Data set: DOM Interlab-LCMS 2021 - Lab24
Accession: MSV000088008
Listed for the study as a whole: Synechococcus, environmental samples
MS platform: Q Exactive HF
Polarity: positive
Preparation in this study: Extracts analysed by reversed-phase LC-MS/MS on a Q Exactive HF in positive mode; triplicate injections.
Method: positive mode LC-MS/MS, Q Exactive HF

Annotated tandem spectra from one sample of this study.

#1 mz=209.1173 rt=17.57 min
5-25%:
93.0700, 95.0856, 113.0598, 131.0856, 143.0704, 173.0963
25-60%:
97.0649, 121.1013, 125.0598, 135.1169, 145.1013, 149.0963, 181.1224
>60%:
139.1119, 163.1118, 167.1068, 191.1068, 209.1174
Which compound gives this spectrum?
The ion is C12H17O3+. (p = 1.00).
Fragment ions: 93.0700: C7H9+ (loss of C5H8O3) | 95.0856: C7H11+ (loss of C5H6O3) | 97.0649: C6H9O+ (loss of C6H8O2) | 113.0598: C6H9O2+ (loss of C6H8O) | 121.1013: C9H13+ (loss of C3H4O3) | 125.0598: C7H9O2+ (loss of C5H8O) | 131.0856: C10H11+ (loss of C2H6O3) | 135.1169: C10H15+ (loss of C2H2O3) | 139.1119: C9H15O+ (loss of C3H2O2) | 143.0704: C7H11O3+ (loss of C5H6) | 145.1013: C11H13+ (loss of CH2O2 + H2O) | 149.0963: C10H13O+ (loss of C2H4O2) | 163.1118: C11H15O+ (loss of CH2O2) | 167.1068: C10H15O2+ (loss of C2H2O) | 173.0963: C12H13O+ (loss of 2 H2O) | 181.1224: C11H17O2+ (loss of CO) | 191.1068: C12H15O2+ (loss of H2O) | 209.1174: C12H17O3+ precursor

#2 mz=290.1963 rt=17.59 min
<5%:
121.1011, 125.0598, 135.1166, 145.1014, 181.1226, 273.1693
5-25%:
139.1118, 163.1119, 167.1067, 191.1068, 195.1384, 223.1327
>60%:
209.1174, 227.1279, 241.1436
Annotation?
The ion is C14H28NO5+. (p = 1.00).
Fragment ions: 121.1011: C9H13+ (loss of C5H15NO5) | 139.1118: C9H15O+ (loss of C5H13NO4) | 145.1014: C11H13+ (loss of C3H15NO5) | 163.1119: C11H15O+ (loss of C3H13NO4) | 181.1226: C11H17O2+ (loss of C3H11NO3) | 191.1068: C12H15O2+ (loss of C2H13NO3) | 195.1384: C12H19O2+ (loss of C2H9NO3) | 209.1174: C12H17O3+ (loss of C2H11NO2) | 223.1327: C13H19O3+ (loss of CH9NO2) | 227.1279: C12H19O4+ (loss of C2H9NO) | 241.1436: C13H21O4+ (loss of CH7NO) | 273.1693: C14H25O5+ (loss of NH3)

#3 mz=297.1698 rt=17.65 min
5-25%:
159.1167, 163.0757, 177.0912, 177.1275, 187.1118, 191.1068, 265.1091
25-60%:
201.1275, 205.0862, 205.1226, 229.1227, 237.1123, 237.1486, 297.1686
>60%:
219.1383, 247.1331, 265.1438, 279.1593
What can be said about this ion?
Likely formula C16H24O5 ([M+H]+, ion C16H25O5+). (p = 0.75).
Fragment ions: 159.1167: C12H15+ (loss of C4H10O5) | 163.0757: C10H11O2+ (loss of C6H14O3) | 177.0912: C11H13O2+ (loss of C5H12O3) | 177.1275: C12H17O+ (loss of C4H8O4) | 187.1118: C13H15O+ (loss of C3H10O4) | 191.1068: C12H15O2+ (loss of C4H10O3) | 201.1275: C14H17O+ (loss of C2H8O4) | 205.1226: C13H17O2+ (loss of C3H8O3) | 219.1383: C14H19O2+ (loss of C2H6O3) | 229.1227: C15H17O2+ (loss of CH8O3) | 237.1123: C13H17O4+ (loss of C3H8O) | 237.1486: C14H21O3+ (loss of C2H4O2) | 247.1331: C15H19O3+ (loss of CH6O2) | 265.1438: C15H21O4+ (loss of CH4O) | 279.1593: C16H23O4+ (loss of H2O) | 297.1686: C16H25O5+ precursor

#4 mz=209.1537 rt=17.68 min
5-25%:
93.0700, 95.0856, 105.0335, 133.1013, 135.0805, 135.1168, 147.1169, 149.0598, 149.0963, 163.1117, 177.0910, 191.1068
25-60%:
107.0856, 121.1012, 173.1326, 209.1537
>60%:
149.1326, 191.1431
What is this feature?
The ion is C13H21O2+. (p = 1.00).
Fragment ions: 93.0700: C7H9+ (loss of C6H12O2) | 95.0856: C7H11+ (loss of C6H10O2) | 105.0335: C7H5O+ (loss of C6H16O) | 107.0856: C8H11+ (loss of C5H10O2) | 121.1012: C9H13+ (loss of C4H8O2) | 133.1013: C10H13+ (loss of C3H8O2) | 135.0805: C9H11O+ (loss of C4H10O) | 135.1168: C10H15+ (loss of C3H6O2) | 147.1169: C11H15+ (loss of C2H6O2) | 149.0963: C10H13O+ (loss of C3H8O) | 149.1326: C11H17+ (loss of C2H4O2) | 163.1117: C11H15O+ (loss of C2H6O) | 173.1326: C13H17+ (loss of 2 H2O) | 191.1431: C13H19O+ (loss of H2O) | 209.1537: C13H21O2+ precursor

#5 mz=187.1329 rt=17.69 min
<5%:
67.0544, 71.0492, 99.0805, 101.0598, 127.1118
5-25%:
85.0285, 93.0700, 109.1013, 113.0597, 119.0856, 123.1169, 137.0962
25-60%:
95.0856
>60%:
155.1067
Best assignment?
The ion is C10H19O3+. May be an in-source fragment. (p = 1.00).
Fragment ions: 67.0544: C5H7+ (loss of C5H12O3) | 85.0285: C4H5O2+ (loss of C6H14O) | 93.0700: C7H9+ (loss of C3H10O3) | 95.0856: C7H11+ (loss of C3H8O3) | 109.1013: C8H13+ (loss of C2H6O3) | 113.0597: C6H9O2+ (loss of C4H10O) | 119.0856: C9H11+ (loss of CH8O3) | 123.1169: C9H15+ (loss of CH2O2 + H2O) | 137.0962: C9H13O+ (loss of CH6O2) | 155.1067: C9H15O2+ (loss of CH4O)

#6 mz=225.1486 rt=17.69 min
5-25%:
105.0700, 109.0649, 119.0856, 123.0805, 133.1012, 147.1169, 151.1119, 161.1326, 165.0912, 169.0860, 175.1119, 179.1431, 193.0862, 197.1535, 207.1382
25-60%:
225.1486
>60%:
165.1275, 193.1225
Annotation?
The ion is C13H21O3+. (p = 1.00).
Fragment ions: 105.0700: C8H9+ (loss of C5H12O3) | 109.0649: C7H9O+ (loss of C6H12O2) | 119.0856: C9H11+ (loss of C4H10O3) | 123.0805: C8H11O+ (loss of C5H10O2) | 133.1012: C10H13+ (loss of C3H8O3) | 147.1169: C11H15+ (loss of C2H6O3) | 151.1119: C10H15O+ (loss of C3H6O2) | 161.1326: C12H17+ (loss of CH2O2 + H2O) | 165.0912: C10H13O2+ (loss of C3H8O) | 165.1275: C11H17O+ (loss of C2H4O2) | 169.0860: C9H13O3+ (loss of C4H8) | 175.1119: C12H15O+ (loss of CH6O2) | 179.1431: C12H19O+ (loss of CH2O2) | 193.1225: C12H17O2+ (loss of CH4O) | 197.1535: C12H21O2+ (loss of CO) | 207.1382: C13H19O2+ (loss of H2O) | 225.1486: C13H21O3+ precursor

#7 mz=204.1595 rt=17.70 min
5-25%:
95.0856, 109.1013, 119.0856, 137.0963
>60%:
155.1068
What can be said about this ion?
The ion is C10H22NO3+. (p = 1.00).
Fragment ions: 95.0856: C7H11+ (loss of C3H11NO3) | 109.1013: C8H13+ (loss of C2H9NO3) | 119.0856: C9H11+ (loss of CH11NO3) | 137.0963: C9H13O+ (loss of CH9NO2) | 155.1068: C9H15O2+ (loss of CH7NO)

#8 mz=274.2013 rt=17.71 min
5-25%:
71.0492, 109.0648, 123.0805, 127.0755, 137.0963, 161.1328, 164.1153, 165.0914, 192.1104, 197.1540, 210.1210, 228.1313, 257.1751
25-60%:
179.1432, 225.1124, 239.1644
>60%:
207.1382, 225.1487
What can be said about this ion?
Likely formula C14H24O4 ([M+NH4]+, ion C14H28NO4+). (p = 0.95).
Fragment ions: 71.0492: C4H7O+ | 109.0648: C7H9O+ (loss of C7H19NO3) | 123.0805: C8H11O+ (loss of C6H17NO3) | 127.0755: C7H11O2+ (loss of C7H17NO2) | 137.0963: C9H13O+ (loss of C5H15NO3) | 161.1328: C12H17+ (loss of C2H11NO4) | 179.1432: C12H19O+ (loss of C2H9NO3) | 197.1540: C12H21O2+ (loss of C2H7NO2) | 207.1382: C13H19O2+ (loss of CH9NO2) | 225.1487: C13H21O3+ (loss of CH7NO) | 239.1644: C14H23O3+ (loss of H2O + NH3) | 257.1751: C14H25O4+ (loss of NH3)

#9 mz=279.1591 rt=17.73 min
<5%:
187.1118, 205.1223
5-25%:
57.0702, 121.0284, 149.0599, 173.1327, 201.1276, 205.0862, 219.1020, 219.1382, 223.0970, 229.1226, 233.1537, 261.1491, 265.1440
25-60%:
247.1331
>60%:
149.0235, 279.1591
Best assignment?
The ion is C16H23O4+. Likely class: Benzene and substituted derivatives. (p = 1.00).
Fragment ions: 57.0702: C4H9+ | 121.0284: C7H5O2+ (loss of C9H18O2) | 149.0235: C8H5O3+ (loss of C8H18O) | 149.0599: C9H9O2+ (loss of C7H14O2) | 173.1327: C13H17+ (loss of C3H6O4) | 187.1118: C13H15O+ (loss of C3H8O3) | 201.1276: C14H17O+ (loss of C2H6O3) | 205.0862: C12H13O3+ (loss of C4H10O) | 205.1223: C13H17O2+ (loss of C3H6O2) | 219.1020: C13H15O3+ (loss of C3H8O) | 219.1382: C14H19O2+ (loss of C2H4O2) | 223.0970: C12H15O4+ (loss of C4H8) | 229.1226: C15H17O2+ (loss of CH6O2) | 233.1537: C15H21O2+ (loss of CH2O2) | 247.1331: C15H19O3+ (loss of CH4O) | 261.1491: C16H21O3+ (loss of H2O) | 265.1440: C15H21O4+ (loss of CH2) | 279.1591: C16H23O4+ precursor

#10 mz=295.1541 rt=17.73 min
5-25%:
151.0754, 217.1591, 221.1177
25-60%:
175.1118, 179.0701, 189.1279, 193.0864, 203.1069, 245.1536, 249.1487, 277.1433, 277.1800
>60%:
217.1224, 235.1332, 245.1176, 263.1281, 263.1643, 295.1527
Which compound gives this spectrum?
The ion is C16H23O5+. (p = 1.00).
Fragment ions: 151.0754: C9H11O2+ (loss of C7H12O3) | 175.1118: C12H15O+ (loss of C4H8O4) | 179.0701: C10H11O3+ (loss of C6H12O2) | 189.1279: C13H17O+ (loss of C3H6O4) | 193.0864: C11H13O3+ (loss of C5H10O2) | 203.1069: C13H15O2+ (loss of C3H8O3) | 217.1224: C14H17O2+ (loss of C2H6O3) | 217.1591: C15H21O+ (loss of CH2O4) | 221.1177: C13H17O3+ (loss of C3H6O2) | 235.1332: C14H19O3+ (loss of C2H4O2) | 245.1176: C15H17O3+ (loss of CH6O2) | 249.1487: C15H21O3+ (loss of CH2O2) | 263.1281: C15H19O4+ (loss of CH4O) | 277.1433: C16H21O4+ (loss of H2O) | 295.1527: C16H23O5+ precursor

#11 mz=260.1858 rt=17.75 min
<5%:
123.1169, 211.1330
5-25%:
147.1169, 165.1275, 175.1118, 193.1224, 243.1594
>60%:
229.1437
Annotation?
The ion is C13H26NO4+. (p = 1.00).
Fragment ions: 147.1169: C11H15+ (loss of C2H11NO4) | 165.1275: C11H17O+ (loss of C2H9NO3) | 175.1118: C12H15O+ (loss of CH11NO3) | 193.1224: C12H17O2+ (loss of CH9NO2) | 211.1330: C12H19O3+ (loss of CH7NO) | 229.1437: C12H21O4+ (loss of CH5N) | 243.1594: C13H23O4+ (loss of NH3)

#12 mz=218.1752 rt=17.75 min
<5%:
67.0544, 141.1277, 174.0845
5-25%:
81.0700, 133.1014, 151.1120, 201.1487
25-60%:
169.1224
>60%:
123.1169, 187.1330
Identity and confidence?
The ion is C11H24NO3+. Likely class: Fatty Acyls. (p = 1.00).
Fragment ions: 67.0544: C5H7+ (loss of C6H17NO3) | 81.0700: C6H9+ (loss of C5H15NO3) | 123.1169: C9H15+ (loss of C2H9NO3) | 133.1014: C10H13+ (loss of CH11NO3) | 141.1277: C9H17O+ (loss of C2H7NO2) | 151.1120: C10H15O+ (loss of CH9NO2) | 169.1224: C10H17O2+ (loss of CH7NO) | 187.1330: C10H19O3+ (loss of CH5N) | 201.1487: C11H21O3+ (loss of NH3)

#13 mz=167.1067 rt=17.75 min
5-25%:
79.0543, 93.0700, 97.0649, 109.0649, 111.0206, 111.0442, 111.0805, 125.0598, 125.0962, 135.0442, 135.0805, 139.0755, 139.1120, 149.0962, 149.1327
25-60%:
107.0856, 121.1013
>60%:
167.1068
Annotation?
The ion is C10H15O2+. (p = 1.00).
Fragment ions: 79.0543: C6H7+ (loss of C4H8O2) | 93.0700: C7H9+ (loss of C3H6O2) | 97.0649: C6H9O+ (loss of C4H6O) | 107.0856: C8H11+ (loss of C2H4O2) | 109.0649: C7H9O+ (loss of C3H6O) | 111.0442: C6H7O2+ (loss of C4H8) | 111.0805: C7H11O+ (loss of C3H4O) | 121.1013: C9H13+ (loss of CH2O2) | 125.0598: C7H9O2+ (loss of C3H6) | 125.0962: C8H13O+ (loss of C2H2O) | 135.0805: C9H11O+ (loss of CH4O) | 139.0755: C8H11O2+ (loss of C2H4) | 139.1120: C9H15O+ (loss of CO) | 149.0962: C10H13O+ (loss of H2O) | 167.1068: C10H15O2+ precursor

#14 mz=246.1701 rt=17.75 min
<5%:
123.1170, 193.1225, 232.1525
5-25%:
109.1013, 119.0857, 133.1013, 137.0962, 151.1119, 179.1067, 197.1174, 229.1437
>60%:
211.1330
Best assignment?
The ion is C12H24NO4+. (p = 1.00).
Fragment ions: 109.1013: C8H13+ (loss of C4H11NO4) | 119.0857: C9H11+ (loss of C3H13NO4) | 133.1013: C10H13+ (loss of C2H11NO4) | 137.0962: C9H13O+ (loss of C3H11NO3) | 151.1119: C10H15O+ (loss of C2H9NO3) | 179.1067: C11H15O2+ (loss of CH9NO2) | 193.1225: C12H17O2+ (loss of 2 H2O + NH3) | 197.1174: C11H17O3+ (loss of CH7NO) | 211.1330: C12H19O3+ (loss of H2O + NH3) | 229.1437: C12H21O4+ (loss of NH3)

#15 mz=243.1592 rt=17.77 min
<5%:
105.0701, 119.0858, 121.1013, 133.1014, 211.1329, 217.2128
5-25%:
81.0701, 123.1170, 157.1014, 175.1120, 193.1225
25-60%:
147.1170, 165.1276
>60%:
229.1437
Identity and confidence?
The ion is C13H23O4+. (p = 1.00).
Fragment ions: 81.0701: C6H9+ (loss of C7H14O4) | 119.0858: C9H11+ (loss of C4H12O4) | 121.1013: C9H13+ (loss of C4H10O4) | 123.1170: C9H15+ (loss of C4H8O4) | 147.1170: C11H15+ (loss of C2H8O4) | 157.1014: C12H13+ (loss of CH10O4) | 165.1276: C11H17O+ (loss of C2H6O3) | 175.1120: C12H15O+ (loss of CH8O3) | 193.1225: C12H17O2+ (loss of CH6O2) | 211.1329: C12H19O3+ (loss of CH4O) | 229.1437: C12H21O4+ (loss of CH2)

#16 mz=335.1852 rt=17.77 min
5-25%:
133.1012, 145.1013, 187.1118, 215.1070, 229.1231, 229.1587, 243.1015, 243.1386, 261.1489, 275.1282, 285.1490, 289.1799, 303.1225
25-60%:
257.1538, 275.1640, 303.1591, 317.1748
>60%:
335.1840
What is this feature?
The ion is C19H27O5+. (p = 1.00).
Fragment ions: 133.1012: C10H13+ | 145.1013: C11H13+ (loss of C8H14O5) | 187.1118: C13H15O+ (loss of C6H12O4) | 215.1070: C14H15O2+ (loss of C5H12O3) | 229.1231: C15H17O2+ (loss of C4H10O3) | 229.1587: C16H21O+ (loss of C3H6O4) | 243.1386: C16H19O2+ (loss of C3H8O3) | 257.1538: C17H21O2+ (loss of C2H6O3) | 261.1489: C16H21O3+ (loss of C3H6O2) | 275.1282: C16H19O4+ (loss of C3H8O) | 275.1640: C17H23O3+ (loss of C2H4O2) | 285.1490: C18H21O3+ (loss of CH6O2) | 289.1799: C18H25O3+ (loss of CH2O2) | 303.1591: C18H23O4+ (loss of CH4O) | 317.1748: C19H25O4+ (loss of H2O) | 335.1840: C19H27O5+ precursor

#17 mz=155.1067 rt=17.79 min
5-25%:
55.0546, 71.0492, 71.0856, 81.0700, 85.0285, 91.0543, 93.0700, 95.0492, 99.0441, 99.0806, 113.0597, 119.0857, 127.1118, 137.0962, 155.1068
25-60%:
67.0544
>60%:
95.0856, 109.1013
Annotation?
The ion is C9H15O2+. (p = 1.00).
Fragment ions: 55.0546: C4H7+ (loss of C5H8O2) | 67.0544: C5H7+ (loss of C4H8O2) | 71.0492: C4H7O+ (loss of C5H8O) | 71.0856: C5H11+ (loss of C4H4O2) | 81.0700: C6H9+ (loss of C3H6O2) | 85.0285: C4H5O2+ (loss of C5H10) | 91.0543: C7H7+ (loss of C2H8O2) | 93.0700: C7H9+ (loss of C2H6O2) | 95.0492: C6H7O+ (loss of C3H8O) | 95.0856: C7H11+ (loss of C2H4O2) | 99.0441: C5H7O2+ (loss of C4H8) | 99.0806: C6H11O+ (loss of C3H4O) | 109.1013: C8H13+ (loss of CH2O2) | 113.0597: C6H9O2+ (loss of C3H6) | 119.0857: C9H11+ (loss of 2 H2O) | 127.1118: C8H15O+ (loss of CO) | 137.0962: C9H13O+ (loss of H2O) | 155.1068: C9H15O2+ precursor

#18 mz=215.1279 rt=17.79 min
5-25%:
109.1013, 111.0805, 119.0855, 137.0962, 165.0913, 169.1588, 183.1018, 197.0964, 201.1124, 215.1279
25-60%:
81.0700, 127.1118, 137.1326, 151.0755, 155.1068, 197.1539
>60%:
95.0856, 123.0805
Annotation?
Likely formula C11H18O4 ([M+H]+, ion C11H19O4+). (p = 0.97).
Fragment ions: 81.0700: C6H9+ (loss of C5H10O4) | 95.0856: C7H11+ (loss of C4H8O4) | 109.1013: C8H13+ (loss of C3H6O4) | 111.0805: C7H11O+ (loss of C4H8O3) | 119.0855: C9H11+ (loss of C2H8O4) | 123.0805: C8H11O+ (loss of C3H8O3) | 127.1118: C8H15O+ (loss of C3H4O3) | 137.0962: C9H13O+ (loss of C2H6O3) | 137.1326: C10H17+ (loss of CH2O4) | 151.0755: C9H11O2+ (loss of C2H8O2) | 155.1068: C9H15O2+ (loss of C2H4O2) | 165.0913: C10H13O2+ (loss of CH6O2) | 183.1018: C10H15O3+ (loss of CH4O) | 201.1124: C10H17O4+ (loss of CH2) | 215.1279: C11H19O4+ precursor

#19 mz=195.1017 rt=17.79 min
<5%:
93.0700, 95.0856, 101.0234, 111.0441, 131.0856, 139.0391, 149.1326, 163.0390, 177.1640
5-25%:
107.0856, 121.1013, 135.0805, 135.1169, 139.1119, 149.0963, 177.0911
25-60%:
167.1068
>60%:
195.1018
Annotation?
The ion is C11H15O3+. (p = 1.00).
Fragment ions: 93.0700: C7H9+ (loss of C4H6O3) | 95.0856: C7H11+ (loss of C4H4O3) | 101.0234: C4H5O3+ (loss of C7H10) | 107.0856: C8H11+ (loss of C3H4O3) | 111.0441: C6H7O2+ (loss of C5H8O) | 121.1013: C9H13+ (loss of C2H2O3) | 131.0856: C10H11+ (loss of CH2O2 + H2O) | 135.0805: C9H11O+ (loss of C2H4O2) | 139.0391: C7H7O3+ (loss of C4H8) | 139.1119: C9H15O+ (loss of C2O2) | 149.0963: C10H13O+ (loss of CH2O2) | 167.1068: C10H15O2+ (loss of CO) | 177.0911: C11H13O2+ (loss of H2O) | 195.1018: C11H15O3+ precursor

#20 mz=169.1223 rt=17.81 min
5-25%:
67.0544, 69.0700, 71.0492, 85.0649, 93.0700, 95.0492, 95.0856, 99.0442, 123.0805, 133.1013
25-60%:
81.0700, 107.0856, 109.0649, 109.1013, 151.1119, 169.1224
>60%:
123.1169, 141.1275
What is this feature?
The ion is C10H17O2+. May be an in-source fragment. (p = 1.00).
Fragment ions: 67.0544: C5H7+ (loss of C5H10O2) | 69.0700: C5H9+ (loss of C5H8O2) | 71.0492: C4H7O+ (loss of C6H10O) | 81.0700: C6H9+ (loss of C4H8O2) | 85.0649: C5H9O+ (loss of C5H8O) | 93.0700: C7H9+ (loss of C3H8O2) | 95.0492: C6H7O+ (loss of C4H10O) | 95.0856: C7H11+ (loss of C3H6O2) | 99.0442: C5H7O2+ (loss of C5H10) | 107.0856: C8H11+ (loss of C2H6O2) | 109.0649: C7H9O+ (loss of C3H8O) | 109.1013: C8H13+ (loss of C2H4O2) | 123.0805: C8H11O+ (loss of C2H6O) | 123.1169: C9H15+ (loss of CH2O2) | 133.1013: C10H13+ (loss of 2 H2O) | 141.1275: C9H17O+ (loss of CO) | 151.1119: C10H15O+ (loss of H2O) | 169.1224: C10H17O2+ precursor

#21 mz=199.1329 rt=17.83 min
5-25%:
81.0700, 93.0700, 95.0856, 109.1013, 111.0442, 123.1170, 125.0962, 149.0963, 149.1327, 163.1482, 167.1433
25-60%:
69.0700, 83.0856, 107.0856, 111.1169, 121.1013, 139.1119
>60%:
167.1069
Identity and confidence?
The ion is C11H19O3+. (p = 1.00).
Fragment ions: 69.0700: C5H9+ (loss of C6H10O3) | 81.0700: C6H9+ (loss of C5H10O3) | 83.0856: C6H11+ (loss of C5H8O3) | 93.0700: C7H9+ (loss of C4H10O3) | 95.0856: C7H11+ (loss of C4H8O3) | 107.0856: C8H11+ (loss of C3H8O3) | 109.1013: C8H13+ (loss of C3H6O3) | 111.0442: C6H7O2+ (loss of C5H12O) | 111.1169: C8H15+ (loss of C3H4O3) | 121.1013: C9H13+ (loss of C2H6O3) | 123.1170: C9H15+ (loss of C2H4O3) | 125.0962: C8H13O+ (loss of C3H6O2) | 139.1119: C9H15O+ (loss of C2H4O2) | 149.0963: C10H13O+ (loss of CH6O2) | 167.1069: C10H15O2+ (loss of CH4O)

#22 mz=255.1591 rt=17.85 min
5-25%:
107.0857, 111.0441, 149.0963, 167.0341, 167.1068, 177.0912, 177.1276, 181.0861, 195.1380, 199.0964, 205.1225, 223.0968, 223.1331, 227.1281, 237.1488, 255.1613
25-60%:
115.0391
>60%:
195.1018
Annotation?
Ion formula probably C14H23O4+. (p = 0.79).
Fragment ions: 107.0857: C8H11+ (loss of C6H12O4) | 111.0441: C6H7O2+ (loss of C8H16O2) | 115.0391: C5H7O3+ (loss of C9H16O) | 149.0963: C10H13O+ (loss of C4H10O3) | 167.1068: C10H15O2+ (loss of C4H8O2) | 177.0912: C11H13O2+ (loss of C3H10O2) | 177.1276: C12H17O+ (loss of C2H6O3) | 181.0861: C10H13O3+ (loss of C4H10O) | 195.1018: C11H15O3+ (loss of C3H8O) | 195.1380: C12H19O2+ (loss of C2H4O2) | 199.0964: C10H15O4+ (loss of C4H8) | 205.1225: C13H17O2+ (loss of CH6O2) | 223.1331: C13H19O3+ (loss of CH4O) | 227.1281: C12H19O4+ (loss of C2H4) | 237.1488: C14H21O3+ (loss of H2O) | 255.1613: C14H23O4+ precursor

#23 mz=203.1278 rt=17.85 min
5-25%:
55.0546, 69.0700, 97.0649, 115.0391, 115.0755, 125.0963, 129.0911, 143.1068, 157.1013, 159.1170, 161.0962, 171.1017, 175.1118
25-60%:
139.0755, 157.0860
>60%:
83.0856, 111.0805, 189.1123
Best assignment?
Likely formula C10H18O4 ([M+H]+, ion C10H19O4+). (p = 0.96).
Ranked candidates for C10H18O4 [M+H]+: 8-ethoxy-8-oxooctanoic acid, CCOC(=O)CCCCCCC(=O)O (18%) | Dimethyl suberate, COC(=O)CCCCCCC(=O)OC (13%) | Sebacic acid, O=C(O)CCCCCCCCC(=O)O (9%) | COC(=O)CCCCCCCC(=O)O (8%) | something else (52%)
Fragment ions: 55.0546: C4H7+ (loss of C6H12O4) | 69.0700: C5H9+ (loss of C5H10O4) | 83.0856: C6H11+ (loss of C4H8O4) | 97.0649: C6H9O+ (loss of C4H10O3) | 111.0805: C7H11O+ (loss of C3H8O3) | 115.0391: C5H7O3+ (loss of C5H12O) | 115.0755: C6H11O2+ (loss of C4H8O2) | 125.0963: C8H13O+ (loss of C2H6O3) | 129.0911: C7H13O2+ (loss of C3H6O2) | 139.0755: C8H11O2+ (loss of C2H8O2) | 143.1068: C8H15O2+ (loss of C2H4O2) | 157.0860: C8H13O3+ (loss of C2H6O) | 171.1017: C9H15O3+ (loss of CH4O) | 189.1123: C9H17O4+ (loss of CH2)

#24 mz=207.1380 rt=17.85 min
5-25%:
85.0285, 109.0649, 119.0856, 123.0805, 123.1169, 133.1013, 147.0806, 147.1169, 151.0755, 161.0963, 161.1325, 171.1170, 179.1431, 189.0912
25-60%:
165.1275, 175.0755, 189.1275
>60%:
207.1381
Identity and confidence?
The ion is C13H19O2+. (p = 1.00).
Fragment ions: 85.0285: C4H5O2+ (loss of C9H14) | 109.0649: C7H9O+ (loss of C6H10O) | 119.0856: C9H11+ (loss of C4H8O2) | 123.0805: C8H11O+ (loss of C5H8O) | 123.1169: C9H15+ (loss of C4H4O2) | 133.1013: C10H13+ (loss of C3H6O2) | 147.0806: C10H11O+ (loss of C3H8O) | 147.1169: C11H15+ (loss of C2H4O2) | 151.0755: C9H11O2+ (loss of C4H8) | 161.0963: C11H13O+ (loss of C2H6O) | 161.1325: C12H17+ (loss of CH2O2) | 165.1275: C11H17O+ (loss of C2H2O) | 171.1170: C13H15+ (loss of 2 H2O) | 179.1431: C12H19O+ (loss of CO) | 189.1275: C13H17O+ (loss of H2O) | 207.1381: C13H19O2+ precursor

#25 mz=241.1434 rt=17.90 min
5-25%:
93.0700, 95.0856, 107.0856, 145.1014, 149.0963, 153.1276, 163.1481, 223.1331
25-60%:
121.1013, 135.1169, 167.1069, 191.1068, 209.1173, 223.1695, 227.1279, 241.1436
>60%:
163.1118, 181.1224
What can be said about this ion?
The ion is C13H21O4+. (p = 1.00).
Fragment ions: 93.0700: C7H9+ (loss of C6H12O4) | 95.0856: C7H11+ (loss of C6H10O4) | 107.0856: C8H11+ (loss of C5H10O4) | 121.1013: C9H13+ (loss of C4H8O4) | 135.1169: C10H15+ (loss of C3H6O4) | 145.1014: C11H13+ (loss of C2H8O4) | 149.0963: C10H13O+ (loss of C3H8O3) | 153.1276: C10H17O+ (loss of C3H4O3) | 163.1118: C11H15O+ (loss of C2H6O3) | 163.1481: C12H19+ (loss of CH2O4) | 167.1069: C10H15O2+ (loss of C3H6O2) | 181.1224: C11H17O2+ (loss of C2H4O2) | 191.1068: C12H15O2+ (loss of CH6O2) | 209.1173: C12H17O3+ (loss of CH4O) | 223.1331: C13H19O3+ (loss of H2O) | 227.1279: C12H19O4+ (loss of CH2) | 241.1436: C13H21O4+ precursor

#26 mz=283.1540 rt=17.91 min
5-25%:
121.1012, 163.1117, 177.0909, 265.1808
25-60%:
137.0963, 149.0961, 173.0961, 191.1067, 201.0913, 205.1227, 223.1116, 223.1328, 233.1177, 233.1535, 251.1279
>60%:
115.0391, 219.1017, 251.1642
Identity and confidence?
The ion is C15H23O5+. (p = 1.00).
Fragment ions: 115.0391: C5H7O3+ (loss of C10H16O2) | 121.1012: C9H13+ (loss of C6H10O5) | 137.0963: C9H13O+ (loss of C6H10O4) | 149.0961: C10H13O+ (loss of C5H10O4) | 163.1117: C11H15O+ (loss of C4H8O4) | 173.0961: C12H13O+ (loss of C3H10O4) | 177.0909: C11H13O2+ (loss of C4H10O3) | 191.1067: C12H15O2+ (loss of C3H8O3) | 201.0913: C13H13O2+ (loss of C2H10O3) | 205.1227: C13H17O2+ (loss of C2H6O3) | 219.1017: C13H15O3+ (loss of C2H8O2) | 223.1328: C13H19O3+ (loss of C2H4O2) | 233.1177: C14H17O3+ (loss of CH6O2) | 251.1279: C14H19O4+ (loss of CH4O)

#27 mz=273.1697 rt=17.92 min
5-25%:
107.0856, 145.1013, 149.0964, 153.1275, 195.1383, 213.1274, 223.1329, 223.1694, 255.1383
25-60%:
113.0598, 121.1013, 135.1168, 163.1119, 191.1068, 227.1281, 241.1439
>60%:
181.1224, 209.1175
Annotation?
Likely formula C14H24O5 ([M+H]+, ion C14H25O5+). (p = 0.99).
Fragment ions: 107.0856: C8H11+ (loss of C6H14O5) | 113.0598: C6H9O2+ (loss of C8H16O3) | 121.1013: C9H13+ (loss of C5H12O5) | 135.1168: C10H15+ (loss of C4H10O5) | 145.1013: C11H13+ (loss of C3H12O5) | 149.0964: C10H13O+ (loss of C4H12O4) | 153.1275: C10H17O+ (loss of C4H8O4) | 163.1119: C11H15O+ (loss of C3H10O4) | 181.1224: C11H17O2+ (loss of C3H8O3) | 191.1068: C12H15O2+ (loss of C2H10O3) | 195.1383: C12H19O2+ (loss of C2H6O3) | 209.1175: C12H17O3+ (loss of C2H8O2) | 223.1329: C13H19O3+ (loss of CH6O2) | 227.1281: C12H19O4+ (loss of C2H6O) | 241.1439: C13H21O4+ (loss of CH4O)

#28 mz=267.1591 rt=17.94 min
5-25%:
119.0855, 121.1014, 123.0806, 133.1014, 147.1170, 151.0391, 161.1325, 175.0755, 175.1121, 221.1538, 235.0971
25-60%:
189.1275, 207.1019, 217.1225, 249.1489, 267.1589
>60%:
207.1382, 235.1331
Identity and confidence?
The ion is C15H23O4+. (p = 1.00).
Fragment ions: 119.0855: C9H11+ (loss of C6H12O4) | 121.1014: C9H13+ (loss of C6H10O4) | 123.0806: C8H11O+ (loss of C7H12O3) | 133.1014: C10H13+ (loss of C5H10O4) | 147.1170: C11H15+ (loss of C4H8O4) | 151.0391: C8H7O3+ (loss of C7H16O) | 161.1325: C12H17+ (loss of C3H6O4) | 175.1121: C12H15O+ (loss of C3H8O3) | 189.1275: C13H17O+ (loss of C2H6O3) | 207.1019: C12H15O3+ (loss of C3H8O) | 207.1382: C13H19O2+ (loss of C2H4O2) | 217.1225: C14H17O2+ (loss of CH6O2) | 221.1538: C14H21O2+ (loss of CH2O2) | 235.1331: C14H19O3+ (loss of CH4O) | 249.1489: C15H21O3+ (loss of H2O) | 267.1589: C15H23O4+ precursor

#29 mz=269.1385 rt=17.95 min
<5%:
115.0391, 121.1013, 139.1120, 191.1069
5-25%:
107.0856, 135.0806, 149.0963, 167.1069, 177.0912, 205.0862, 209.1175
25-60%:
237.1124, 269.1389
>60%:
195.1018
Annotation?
The ion is C14H21O5+. (p = 1.00).
Fragment ions: 107.0856: C8H11+ (loss of C6H10O5) | 121.1013: C9H13+ (loss of C5H8O5) | 135.0806: C9H11O+ (loss of C5H10O4) | 139.1120: C9H15O+ (loss of C5H6O4) | 149.0963: C10H13O+ (loss of C4H8O4) | 167.1069: C10H15O2+ (loss of C4H6O3) | 177.0912: C11H13O2+ (loss of C3H8O3) | 191.1069: C12H15O2+ (loss of C2H6O3) | 195.1018: C11H15O3+ (loss of C3H6O2) | 205.0862: C12H13O3+ (loss of C2H8O2) | 209.1175: C12H17O3+ (loss of C2H4O2) | 237.1124: C13H17O4+ (loss of CH4O) | 269.1389: C14H21O5+ precursor
